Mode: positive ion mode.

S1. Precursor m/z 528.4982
> 494.4621 = 62
> 493.4604 = 295 C32H61O3+ (loss of H2O + NH3)
> 371.3880 = 45 C24H51O2+
> 353.3799 = 32
> 160.1039 = 51
> 159.1009 = 999 C8H15O3+
> 141.0904 = 278 C8H13O2+
> 111.1156 = 38
> 99.0800 = 407 C6H11O+
> 97.1002 = 42 C7H13+
Annotation: Ion formula C32H66NO4+; adduct and structure open. tR 17.6 min.

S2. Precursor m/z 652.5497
> 618.5214 = 162 C39H70O5+•
> 617.5096 = 711
> 599.4925 = 151
> 341.3040 = 999 C21H41O3+
> 333.2409 = 690 C21H33O3+
> 259.2047 = 885 C18H27O+
> 241.1953 = 147 C18H25+
> 161.1334 = 123
> 147.1171 = 134 C11H15+
> 133.1015 = 125
Annotation: Best ion formula, uncertain: C39H74NO6+. tR 17.6 min.

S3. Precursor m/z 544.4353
> 410.3857 = 190
> 409.3830 = 999 C30H49+
> 271.2406 = 70 C20H31+
> 259.2415 = 110 C19H31+
> 205.1942 = 82 C15H25+
> 191.1815 = 99
> 163.1450 = 62
> 137.1321 = 156 C10H17+
> 109.1020 = 62
> 95.0855 = 61 C7H11+
Annotation: Ion formula C34H58NO4+; adduct and structure open. tR 17.7 min.
Chance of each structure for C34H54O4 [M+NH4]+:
C=C(C)C1CCC2(C)CCC3(C)C(CCC4C5(C)CCC(OC(=O)CCC(=O)O)C(C)(C)C5CCC43C)C12 (0.15)
something else (0.85)

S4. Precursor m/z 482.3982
> 273.2580 = 999 C20H33+
> 217.1953 = 442 C16H25+
> 203.1792 = 373 C15H23+
> 193.1225 = 866 C12H17O2+
> 177.1637 = 325 C13H21+
> 163.1483 = 434 C12H19+
> 149.1319 = 660
> 147.1160 = 567 C11H15+
> 123.1161 = 326
> 109.1009 = 347 C8H13+
Annotation: Best ion formula, uncertain: C32H52NO2+. tR 17.7 min.

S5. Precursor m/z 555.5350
> 375.3976 = 406
> 163.1327 = 149 C8H19O3+
> 151.1486 = 85 C11H19+
> 145.1226 = 999 C8H17O2+
> 139.1479 = 87 C10H19+
> 125.1328 = 158 C9H17+
> 123.1168 = 82
> 111.1167 = 249 C8H15+
> 97.1011 = 315 C7H13+
> 83.0866 = 127
Annotation: Formula only (level 4): C35H70O4, [M+H]+. tR 17.8 min.

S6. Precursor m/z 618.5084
> 601.4821 = 245 C38H65O5+ (loss of NH3)
> 583.4717 = 303 C38H63O4+ (loss of H2O + NH3)
> 337.2755 = 494 C24H35N+•
> 336.2642 = 151
> 335.2587 = 986 C21H35O3+
> 323.2580 = 999 C20H35O3+
> 321.2420 = 498 C20H33O3+
> 261.2201 = 158 C18H29O+
> 165.1278 = 355 C11H17O+
> 95.0850 = 140 C7H11+
Annotation: Ion formula C38H68NO5+; adduct and structure open. Likely class: Glycerolipids. tR 17.8 min.

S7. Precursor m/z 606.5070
> 589.4886 = 108
> 572.4708 = 249
> 571.4729 = 999 C37H63O4+ (loss of H2O + NH3)
> 335.2589 = 594
> 312.2630 = 118
> 311.2590 = 716 C22H33N+•
> 309.2448 = 105 C22H31N+•
> 261.2206 = 288 C18H29O+
> 135.1156 = 96
> 109.1010 = 106 C8H13+
Annotation: Ion formula C37H68NO5+; adduct and structure open. Likely class: Glycerolipids. tR 18.0 min.

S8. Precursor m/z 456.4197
> 440.3950 = 217
> 439.3933 = 999 C31H51O+ (loss of NH3)
> 355.2985 = 191 C25H39O+
> 219.2101 = 708 C16H27+
> 219.1743 = 321 C15H23O+
> 163.1483 = 343 C12H19+
> 149.1327 = 347
> 123.1166 = 302
> 109.1008 = 244 C8H13+
> 95.0851 = 192 C7H11+
Annotation: Ion C31H54NO+, likely [M+NH4]+ of C31H50O; structure open. tR 18.4 min.

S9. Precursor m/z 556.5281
> 521.4905 = 225 C34H65O3+ (loss of H2O + NH3)
> 343.3537 = 45
> 216.1670 = 49
> 215.1637 = 799 C12H23O3+
> 197.1528 = 354 C12H21O2+
> 156.1467 = 64
> 155.1428 = 999 C10H19O+
> 111.1160 = 43 C8H15+
> 97.1005 = 43 C7H13+
> 85.1010 = 39
Annotation: Ion C34H70NO4+, likely [M+NH4]+ of C34H66O4; structure open. Likely class: Fatty Acyls. tR 18.5 min.

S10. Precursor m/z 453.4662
> 453.4698 = 460 C30H61O2+ precursor
> 436.4615 = 246
> 435.4550 = 999 C30H59O+ (loss of H2O)
> 417.4411 = 150
> 169.1601 = 182
> 141.1270 = 98 C9H17O+
> 123.1159 = 98
> 109.1015 = 102 C8H13+
> 97.1016 = 96 C7H13+
> 95.0859 = 177 C7H11+
Annotation: Ion C30H61O2+, likely [M+H]+ of C30H60O2; structure open. Likely class: Fatty Acyls. tR 18.6 min.

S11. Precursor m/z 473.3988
> 473.3973 = 120 C31H53O3+ precursor
> 166.0573 = 57
> 165.0545 = 999 C9H9O3+
> 148.0469 = 25
> 147.0440 = 474 C9H7O2+
> 119.0481 = 26
Annotation: Ion formula C31H53O3+; adduct and structure open. Likely class: Cinnamic acids and derivatives. tR 18.6 min.

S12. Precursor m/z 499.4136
> 499.4151 = 166 C33H55O3+ precursor
> 464.4554 = 52
> 463.4454 = 36
> 166.0544 = 52
> 165.0544 = 999 C9H9O3+
> 148.0481 = 40
> 147.0441 = 539 C9H7O2+
> 111.1146 = 24
> 107.0510 = 21
> 97.1003 = 31
Annotation: Ion formula C33H55O3+; adduct and structure open. Another ion of the same compound would help confirm this. tR 18.6 min.

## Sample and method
Organism or sample type: Euphorbia hirta
Instrument: Maxis II q-TOF
Preparation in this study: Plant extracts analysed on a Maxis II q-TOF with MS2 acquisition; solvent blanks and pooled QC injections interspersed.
Title: Various plant parts
Accession: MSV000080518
